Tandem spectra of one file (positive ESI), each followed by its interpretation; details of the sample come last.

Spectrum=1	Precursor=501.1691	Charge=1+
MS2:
126.0554 ... 1
138.0551 ... 2 <C7H8NO2+>
202.0777 ... 40
203.0837 ... 7
208.0582 ... 1
226.0684 ... 6 <C8H13NNaO5+>
244.0792 ... 2 <C8H15NNaO6+>
262.1595 ... 1
280.1138 ... 1
298.0894 ... 12 <C11H17NNaO7+>
351.1162 ... 1
420.6918 ... 2
429.1112 ... 1
429.1480 ... 20 <C16H26N2NaO10+ (loss of C3H4O2)>
440.1431 ... 1
501.1690 ... 100 <C19H30N2NaO12+ (precursor)>
Annotation: Composition C19H30N2NaO12+; not identified further. Another ion of the same compound would help confirm this. Elutes at 1.7 min.

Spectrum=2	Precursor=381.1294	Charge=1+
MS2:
73.1040 ... 3
154.0498 ... 4 <C7H8NO3+>
187.0755 ... 4 <C12H11O2+>
202.0777 ... 100
203.0856 ... 22
215.0704 ... 5 <C13H11O3+>
227.0706 ... 5 <C14H11O3+>
229.0493 ... 4
229.0854 ... 4 <C14H13O3+>
260.0930 ... 4
261.1108 ... 4
271.0964 ... 8 <C16H15O4+>
275.0910 ... 4
289.0706 ... 4
296.3420 ... 3
299.0902 ... 6
302.1013 ... 4
317.0650 ... 4
317.0984 ... 4 <C12H17N2O8+ (loss of C5H4)>
317.1148 ... 11
318.0965 ... 4 <C16H16NO6+ (loss of CH5NO2)>
319.1291 ... 5 <C16H19N2O5+ (loss of CH2O3)>
320.1127 ... 4
321.1104 ... 7
335.0747 ... 4
335.1228 ... 20 <C16H19N2O6+ (loss of CH2O2)>
336.1072 ... 4
337.1388 ... 4
345.1013 ... 5
345.1427 ... 4
346.0915 ... 4
363.0737 ... 7
363.1182 ... 49 <C17H19N2O7+ (loss of H2O)>
363.1552 ... 12
364.1023 ... 6 <C17H18NO8+ (loss of NH3)>
381.1292 ... 96 <C17H21N2O8+ (precursor)>
Annotation: Ion C17H21N2O8+; neutral C17H20N2O8, RDBE 9; structure open. Elutes at 2.1 min.

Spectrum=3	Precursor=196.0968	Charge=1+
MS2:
119.0491 ... 9 <C8H7O+ (loss of C2H7NO2)>
136.0757 ... 100 <C8H10NO+ tyrosine immonium>
136.1124 ... 2
137.0598 ... 36 <C8H9O2+ (loss of C2H5NO)>
147.0440 ... 10 <C9H7O2+ (loss of CH7NO)>
149.9621 ... 2
150.0914 ... 5
172.9782 ... 3
178.0502 ... 2
178.0863 ... 12
178.1226 ... 8
179.0704 ... 50 <C10H11O3+ (loss of NH3)>
196.0975 ... 46 <C10H14NO3+ (precursor)>
Annotation: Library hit: Tyrosine methyl ester; C10H13NO3; [M+H]+; COC(=O)C(N)Cc1ccc(O)cc1. Elutes at 2.0 min.

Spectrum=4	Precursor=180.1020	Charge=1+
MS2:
42.9972 ... 1
44.0495 ... 2 <C2H6N+>
65.9337 ... 1
70.0652 ... 2 <C4H8N+>
73.9789 ... 1
80.0524 ... 1
86.0964 ... 8
112.0873 ... 1
115.0865 ... 2
120.0806 ... 3 <C8H10N+ (loss of C2H4O2)>
121.0651 ... 1
129.0794 ... 1
132.1022 ... 2
134.0596 ... 1 <C8H8NO+ (loss of C2H6O)>
134.0965 ... 32 <C9H12N+ (loss of CH2O2)>
136.0395 ... 2 <C7H6NO2+ (loss of C3H8)>
138.0913 ... 2 <C8H12NO+ (loss of C2H2O)>
148.0757 ... 28 <C9H10NO+ (loss of CH4O)>
152.0706 ... 3 <C8H10NO2+ (loss of C2H4)>
162.0549 ... 2
162.0913 ... 3 <C10H12NO+ (loss of H2O)>
174.9858 ... 2
180.1020 ... 100 <C10H14NO2+ (precursor)>
Annotation: Composition C10H14NO2+; not identified further. Elutes at 1.8 min.

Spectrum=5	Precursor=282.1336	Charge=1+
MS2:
72.0808 ... 1 <C4H10N+>
74.0236 ... 4 <C2H4NO2+>
88.0393 ... 1
107.0855 ... 1
111.0804 ... 1 <C7H11O+>
126.0549 ... 1
131.0856 ... 1 <C10H11+>
132.0808 ... 1
149.0961 ... 4 <C10H13O+>
151.0754 ... 5 <C9H11O2+>
160.0756 ... 1 <C10H10NO+>
172.0605 ... 1 <C7H10NO4+>
176.1071 ... 1 <C11H14NO+>
178.0863 ... 6 <C10H12NO2+>
191.1065 ... 3 <C12H15O2+ (loss of C2H5NO3)>
194.1175 ... 4 <C11H16NO2+ (loss of C3H4O3)>
202.0777 ... 7
203.0837 ... 2
206.0813 ... 1 <C11H12NO3+ (loss of C3H8O2)>
209.1170 ... 1
218.1175 ... 1 <C13H16NO2+ (loss of CH2O2 + H2O)>
222.1120 ... 1 <C12H16NO3+ (loss of C2H4O2)>
224.0917 ... 9 <C11H14NO4+ (loss of C3H6O)>
236.0920 ... 1
236.1281 ... 17 <C13H18NO3+ (loss of CH2O2)>
240.1229 ... 3 <C12H18NO4+ (loss of C2H2O)>
264.0864 ... 1
264.1222 ... 2 <C14H18NO4+ (loss of H2O)>
282.1335 ... 100 <C14H20NO5+ (precursor)>
Annotation: Likely formula C14H19NO5 ([M+H]+, ion C14H20NO5+). Class: Carboxylic acids and derivatives. Elutes at 1.9 min.

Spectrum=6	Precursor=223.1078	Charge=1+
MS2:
72.0806 ... 3
84.0441 ... 3 <C4H6NO+>
86.0963 ... 4 <C5H12N+>
87.0439 ... 3
91.0539 ... 2
93.0695 ... 2
119.0490 ... 2
120.0807 ... 83 <C8H10N+>
121.0645 ... 2
123.0805 ... 2
126.0548 ... 2
136.0758 ... 13 <C8H10NO+ (loss of C3H5NO2)>
137.0456 ... 2
149.0232 ... 2
149.0959 ... 2
152.0565 ... 7
163.0389 ... 2
177.0540 ... 4 <C10H9O3+ (loss of CH6N2)>
177.0906 ... 3
177.1016 ... 3
177.1272 ... 2
179.0815 ... 2
179.1174 ... 2
181.0965 ... 4 <C9H13N2O2+ (loss of C2H2O)>
191.0811 ... 2
200.0159 ... 2
202.0777 ... 39
203.0849 ... 7
205.0422 ... 2
205.0599 ... 2
205.0854 ... 4
205.0965 ... 17 <C11H13N2O2+ (loss of H2O)>
205.1216 ... 2
206.0802 ... 2
223.1071 ... 100 <C11H15N2O3+ (precursor)>
Annotation: Likely formula C11H14N2O3 ([M+H]+, ion C11H15N2O3+). Class: Carboxylic acids and derivatives. Elutes at 2.1 min.

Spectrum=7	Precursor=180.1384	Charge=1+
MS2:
47.8972 ... 2
88.0758 ... 3 <C4H10NO+ (loss of C7H8)>
91.0541 ... 11 <C7H7+ (loss of C4H11NO)>
95.0859 ... 2 <C7H11+ (loss of C4H7NO)>
101.0595 ... 3
108.0808 ... 2 <C7H10N+ (loss of C4H8O)>
109.1012 ... 2 <C8H13+ (loss of C3H5NO)>
114.1026 ... 3
120.0810 ... 4 <C8H10N+ (loss of C3H8O)>
121.0650 ... 4 <C8H9O+ (loss of C3H9N)>
134.0964 ... 2 <C9H12N+ (loss of C2H6O)>
138.0552 ... 2
138.0912 ... 3 <C8H12NO+ (loss of C3H6)>
148.0757 ... 5
152.0707 ... 3
152.1078 ... 2 <C9H14NO+ (loss of C2H4)>
162.0551 ... 7
162.0918 ... 5
162.1279 ... 20 <C11H16N+ (loss of H2O)>
163.0392 ... 3
174.9856 ... 2
180.1384 ... 100 <C11H18NO+ (precursor)>
Annotation: Composition C11H18NO+; not identified further. Elutes at 1.9 min.

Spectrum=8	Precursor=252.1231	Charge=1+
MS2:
72.0806 ... 2
84.0805 ... 4 <C5H10N+>
86.0962 ... 7 <C5H12N+>
102.0547 ... 3 <C4H8NO2+>
122.0961 ... 4 <C8H12N+>
162.0910 ... 3
178.0861 ... 12 <C10H12NO2+ (loss of C3H6O2)>
190.1222 ... 2
192.1019 ... 2
202.0777 ... 55
203.0846 ... 12
206.0808 ... 6 <C11H12NO3+ (loss of C2H6O)>
206.1167 ... 4 <C12H16NO2+ (loss of CH2O2)>
234.0379 ... 2
234.0756 ... 10
234.0891 ... 2
234.1123 ... 78 <C13H16NO3+ (loss of H2O)>
234.1482 ... 3
235.1064 ... 2
252.1223 ... 100 <C13H18NO4+ (precursor)>
Annotation: Likely formula C13H17NO4 ([M+H]+, ion C13H18NO4+). Elutes at 2.2 min.

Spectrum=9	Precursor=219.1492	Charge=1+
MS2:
55.0179 ... 1
59.0492 ... 1 <C3H7O+>
60.0808 ... 1 <C3H10N+>
97.0648 ... 4 <C6H9O+>
101.0595 ... 1
117.0696 ... 1 <C9H9+>
120.0806 ... 2 <C8H10N+ (loss of C5H9NO)>
125.0598 ... 2
127.0754 ... 1
129.0547 ... 2
132.0809 ... 1 <C9H10N+ (loss of C4H9NO)>
145.1011 ... 1 <C11H13+ (loss of C2H6N2O)>
151.0751 ... 1
157.0857 ... 2
159.0800 ... 1
160.0757 ... 13 <C10H10NO+ (loss of C3H9N)>
173.0600 ... 1
173.0961 ... 1 <C12H13O+ (loss of CH6N2)>
175.1231 ... 1 <C11H15N2+ (loss of C2H4O)>
191.0706 ... 1
191.1076 ... 1
191.1181 ... 1 <C11H15N2O+ (loss of C2H4)>
201.0916 ... 1
201.1021 ... 1
202.0777 ... 11
203.0836 ... 2
219.1491 ... 100 <C13H19N2O+ (precursor)>
Annotation: Composition C13H19N2O+; not identified further. Elutes at 2.1 min.

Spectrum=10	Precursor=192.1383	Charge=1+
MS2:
58.0651 ... 4 <C3H8N+>
84.0402 ... 1
86.0964 ... 1 <C5H12N+>
97.0648 ... 3 <C6H9O+ (loss of C6H9N)>
105.0697 ... 1 <C8H9+ (loss of C4H9NO)>
133.0647 ... 13 <C9H9O+ (loss of C3H9N)>
136.0753 ... 1 <C8H10NO+ (loss of C4H8)>
139.0761 ... 1
141.0721 ... 1
146.0603 ... 2
146.0962 ... 1 <C10H12N+ (loss of C2H6O)>
164.0706 ... 3
174.0911 ... 3
174.1265 ... 1
192.1382 ... 100 <C12H18NO+ (precursor)>
Annotation: Composition C12H18NO+; not identified further. Elutes at 1.9 min.

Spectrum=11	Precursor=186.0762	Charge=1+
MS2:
45.9992 ... 5
84.0443 ... 5 <C4H6NO+>
96.0443 ... 5 <C5H6NO+ (loss of C3H6O3)>
97.0648 ... 6 <C6H9O+ (loss of C2H3NO3)>
98.0600 ... 12 <C5H8NO+ (loss of C3H4O3)>
99.0440 ... 5 <C5H7O2+ (loss of C3H5NO2)>
108.0445 ... 5 <C6H6NO+ (loss of C2H6O3)>
109.0284 ... 5 <C6H5O2+ (loss of C2H7NO2)>
112.0217 ... 8
112.0757 ... 5 <C6H10NO+ (loss of C2H2O3)>
117.9798 ... 6
123.9886 ... 5
126.0549 ... 40 <C6H8NO2+ (loss of C2H4O2)>
127.0386 ... 5 <C6H7O3+ (loss of C2H5NO)>
138.0550 ... 100 <C7H8NO2+ (loss of CH4O2)>
140.0710 ... 14 <C7H10NO2+ (loss of CH2O2)>
140.1071 ... 5
144.0655 ... 69 <C6H10NO3+ (loss of C2H2O)>
150.0913 ... 4
158.0810 ... 21 <C7H12NO3+ (loss of CO)>
168.0654 ... 38 <C8H10NO3+ (loss of H2O)>
168.1021 ... 15
175.0718 ... 4
183.9146 ... 4
186.0759 ... 80 <C8H12NO4+ (precursor)>
Annotation: Composition C8H12NO4+; not identified further. Class: Organooxygen compounds. Elutes at 1.6 min.

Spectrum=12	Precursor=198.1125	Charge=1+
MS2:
84.0808 ... 1
85.0649 ... 1
95.0858 ... 1
96.0807 ... 16 <C6H10N+>
110.0965 ... 10 <C7H12N+ (loss of C3H4O3)>
112.9760 ... 1
124.0757 ... 1
138.0916 ... 2 <C8H12NO+ (loss of C2H4O2)>
140.0707 ... 8 <C7H10NO2+ (loss of C3H6O)>
152.0708 ... 1 <C8H10NO2+ (loss of C2H6O)>
152.1071 ... 2 <C9H14NO+ (loss of CH2O2)>
154.1333 ... 1
156.9660 ... 1
170.0813 ... 1
170.1172 ... 1
174.9852 ... 1
180.0651 ... 1
180.0752 ... 1
180.1019 ... 27 <C10H14NO2+ (loss of H2O)>
198.1125 ... 100 <C10H16NO3+ (precursor)>
Annotation: Likely formula C10H15NO3 ([M+H]+, ion C10H16NO3+). Elutes at 1.8 min.

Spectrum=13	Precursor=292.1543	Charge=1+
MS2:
84.0668 ... 1
84.0808 ... 1
96.0808 ... 4 <C6H10N+>
96.9299 ... 1
175.0862 ... 1
202.0777 ... 13
203.0860 ... 3
221.0916 ... 1
228.1382 ... 1 <C15H18NO+ (loss of CH2O2 + H2O)>
232.0964 ... 1 <C13H14NO3+ (loss of C3H8O)>
237.8223 ... 1
246.0759 ... 1
246.1114 ... 1
246.1490 ... 1 <C15H20NO2+ (loss of CH2O2)>
248.1646 ... 1 <C15H22NO2+ (loss of CO2)>
256.1326 ... 1 <C16H18NO2+ (loss of 2 H2O)>
264.0865 ... 1
274.1046 ... 3
274.1434 ... 14 <C16H20NO3+ (loss of H2O)>
292.1539 ... 100 <C16H22NO4+ (precursor)>
Annotation: Likely formula C16H21NO4 ([M+H]+, ion C16H22NO4+). Elutes at 2.1 min.
Candidates for C16H21NO4 [M+H]+, with the chance of each: 8% O=C1CC2CC3C(=O)C4(O)N5CCCC13C4(C2)C(O)CC5; 5% O=C1C=C2C(O)(CCCN3CCC4=CCC(O)CC423)CO1; 87% other

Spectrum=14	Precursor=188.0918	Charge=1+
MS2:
60.0443 ... 6 <C2H6NO+>
69.0335 ... 4
69.0699 ... 4
72.0446 ... 3
82.0651 ... 4
83.0492 ... 8 <C5H7O+>
84.0444 ... 15 <C4H6NO+>
84.0808 ... 6 <C5H10N+>
86.0602 ... 9 <C4H8NO+>
86.0964 ... 20 <C5H12N+>
87.0998 ... 5
97.0283 ... 3
98.0600 ... 4
99.0441 ... 4 <C5H7O2+ (loss of C3H7NO2)>
100.0758 ... 3
101.0598 ... 2
107.9805 ... 3
110.0600 ... 6 <C6H8NO+ (loss of C2H6O3)>
111.0441 ... 39 <C6H7O2+ (loss of C2H7NO2)>
114.0551 ... 4 <C5H8NO2+ (loss of C3H6O2)>
116.0707 ... 3
118.9917 ... 2
125.0600 ... 3
126.0550 ... 23 <C6H8NO2+ (loss of C2H6O2)>
128.0706 ... 100 <C6H10NO2+ (loss of C2H4O2)>
129.1020 ... 3
130.0863 ... 4 <C6H12NO2+ (loss of C2H2O2)>
142.0861 ... 3
146.0815 ... 9 <C6H12NO3+ (loss of C2H2O)>
147.1132 ... 4
152.0710 ... 7 <C8H10NO2+ (loss of 2 H2O)>
156.0659 ... 10 <C7H10NO3+ (loss of CH4O)>
170.0812 ... 80 <C8H12NO3+ (loss of H2O)>
181.9507 ... 4
182.9536 ... 3
188.0919 ... 35 <C8H14NO4+ (precursor)>
Annotation: Composition C8H14NO4+; not identified further. Elutes at 1.6 min.

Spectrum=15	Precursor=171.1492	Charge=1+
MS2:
46.0651 ... 8 <C2H8N+>
55.0542 ... 1 <C4H7+>
72.0444 ... 11 <C3H6NO+ (loss of C6H13N)>
73.0284 ... 1
79.0542 ... 1 <C6H7+ (loss of C3H12N2O)>
83.0856 ... 5 <C6H11+ (loss of C3H8N2O)>
89.0709 ... 24 <C3H9N2O+ (loss of C6H10)>
93.0698 ... 1 <C7H9+ (loss of C2H10N2O)>
97.0077 ... 2
97.0648 ... 5 <C6H9O+ (loss of C3H10N2)>
107.0494 ... 1
107.0855 ... 2 <C8H11+ (loss of CH8N2O)>
109.0645 ... 2
111.0441 ... 9
111.0804 ... 3 <C7H11O+ (loss of C2H8N2)>
115.0870 ... 2 <C5H11N2O+ (loss of C4H8)>
125.0597 ... 11
125.0961 ... 3 <C8H13O+ (loss of CH6N2)>
130.0081 ... 4
132.0855 ... 1
135.0436 ... 2
142.9782 ... 1
143.0702 ... 1
148.0186 ... 6
153.0548 ... 6
153.0908 ... 2
171.1492 ... 100 <C9H19N2O+ (precursor)>
Annotation: Likely formula C9H18N2O ([M+H]+, ion C9H19N2O+). Elutes at 1.7 min.

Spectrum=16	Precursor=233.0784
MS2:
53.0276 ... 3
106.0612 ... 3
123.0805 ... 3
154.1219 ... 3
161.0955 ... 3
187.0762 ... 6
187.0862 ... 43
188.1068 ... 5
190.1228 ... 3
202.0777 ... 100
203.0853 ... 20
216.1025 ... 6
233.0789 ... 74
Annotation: Unknown. Elutes at 1.8 min.

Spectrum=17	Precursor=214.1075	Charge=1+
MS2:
74.0236 ... 7 <C2H4NO2+>
80.0494 ... 8 <C5H6N+>
81.0698 ... 1 <C6H9+>
88.0393 ... 2 <C3H6NO2+>
95.0855 ... 4 <C7H11+>
112.0392 ... 2 <C5H6NO2+>
122.0964 ... 20 <C8H12N+ (loss of C2H4O4)>
123.0804 ... 4
126.0550 ... 9 <C6H8NO2+ (loss of C4H8O2)>
150.0913 ... 9 <C9H12NO+ (loss of CH2O2 + H2O)>
154.0862 ... 8 <C8H12NO2+ from *C1C(C(=C)C)CNC1C(=O)O>
168.1019 ... 58 <C9H14NO2+ (loss of CH2O2)>
196.0969 ... 10 <C10H14NO3+ (loss of H2O)>
202.0777 ... 9
203.0842 ... 1
214.1074 ... 100 <C10H16NO4+ (precursor)>
Annotation: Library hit: kainic acid; C10H15NO4; [M+H]+; C=C(C)C1CNC(C(=O)O)C1CC(=O)O. Elutes at 1.8 min.

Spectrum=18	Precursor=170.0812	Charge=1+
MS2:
43.0178 ... 3
60.0443 ... 3
82.0651 ... 7 <C5H8N+ (loss of C3H4O3)>
83.0490 ... 10 <C5H7O+ (loss of C3H5NO2)>
84.0444 ... 8
86.0601 ... 7
86.0964 ... 3
92.0495 ... 4 <C6H6N+ (loss of C2H6O3)>
98.0599 ... 6 <C5H8NO+ (loss of C3H4O2)>
100.0756 ... 5 <C5H10NO+ (loss of C3H2O2)>
110.0600 ... 14 <C6H8NO+ (loss of C2H4O2)>
110.0678 ... 3
110.0960 ... 3
111.0440 ... 49 <C6H7O2+ (loss of C2H5NO)>
113.9638 ... 3
124.0756 ... 6
124.0836 ... 2
126.0551 ... 5
128.0706 ... 100 <C6H10NO2+ (loss of C2H2O)>
146.9816 ... 2
152.0706 ... 11 <C8H10NO2+ (loss of H2O)>
170.0818 ... 42 <C8H12NO3+ (precursor)>
Annotation: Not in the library, but it fragments like 2-Acetamidophenol (CC(=O)Nc1ccccc1O) offset by +18.0106 = +H2O. 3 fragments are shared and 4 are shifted. That gives C8H12NO3+. The scaffold is a hypothesis. Co-elutes with scan 14, which gives this ion as a fragment: possibly formed in the source. Elutes at 1.6 min.

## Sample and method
Listed for the study as a whole: Synechococcus, environmental samples
Mass spectrometer: Orbitrap Exploris 480
This injection: method: Pos mode, MS2, Orbitrap Exploris 480, C18; material: DOM extract with high algal extract (45 ug)
Study: DOM Interlab Ring Trial LCMS - Lab 26
